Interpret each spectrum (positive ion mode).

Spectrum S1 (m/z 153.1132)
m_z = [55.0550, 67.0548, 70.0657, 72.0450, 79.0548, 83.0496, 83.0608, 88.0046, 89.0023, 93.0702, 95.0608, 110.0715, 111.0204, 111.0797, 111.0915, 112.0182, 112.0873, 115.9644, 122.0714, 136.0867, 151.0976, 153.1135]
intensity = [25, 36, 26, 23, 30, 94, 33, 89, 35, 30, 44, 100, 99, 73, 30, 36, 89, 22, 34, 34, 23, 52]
annotation = ["C4H7+", "C5H7+", "C4H8N+", "", "", "", "C4H7N2+", "", "", "", "C5H7N2+", "C5H8N3+", "", "", "C6H11N2+", "", "C5H10N3+", "", "C6H8N3+", "C7H10N3+", "", "precursor"]
Interpretation: Ion formula C7H13N4+; adduct and structure open. (p = 0.98). tR 239 s.

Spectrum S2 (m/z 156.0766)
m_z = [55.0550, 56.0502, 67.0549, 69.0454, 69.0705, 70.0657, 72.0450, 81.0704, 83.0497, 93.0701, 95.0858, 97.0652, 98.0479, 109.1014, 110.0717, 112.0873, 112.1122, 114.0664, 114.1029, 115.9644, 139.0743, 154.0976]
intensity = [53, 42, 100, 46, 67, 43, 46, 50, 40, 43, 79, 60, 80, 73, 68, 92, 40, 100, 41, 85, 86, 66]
annotation = ["C4H7+", "C3H6N+", "C5H7+", "C3H5N2+", "C5H9+", "C4H8N+", "C3H6NO+", "", "C5H7O+", "", "", "", "", "", "C5H8N3+", "C5H10N3+", "", "C4H8N3O+", "", "", "C6H9N3O+•", ""]
Interpretation: Ion formula C6H10N3O2+; adduct and structure open. (p = 0.99). tR 240 s.
Candidates for C6H9N3O2 [M+H]+, with the chance of each: histidine, NC(Cc1c[nH]cn1)C(=O)O 0.12 | other 0.88

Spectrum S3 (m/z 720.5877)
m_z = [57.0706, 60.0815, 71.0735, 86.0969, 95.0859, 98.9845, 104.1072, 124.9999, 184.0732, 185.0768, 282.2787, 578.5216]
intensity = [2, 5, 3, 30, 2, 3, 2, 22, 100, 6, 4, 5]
annotation = ["", "C3H10N+", "", "C5H12N+", "", "", "", "C2H6O4P+", "", "", "C18H36NO+", ""]
Interpretation: Level 3: PC O-32:0 | C40H82NO7P | [M+H]+. tR 241 s.

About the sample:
Species: Mus musculus
Mass spectrometer: Q Exactive
Method: C8 column, positive mode, Q Exactive
Material: heart slices
Extract: dichloromethane-methanol (3:1)
Title: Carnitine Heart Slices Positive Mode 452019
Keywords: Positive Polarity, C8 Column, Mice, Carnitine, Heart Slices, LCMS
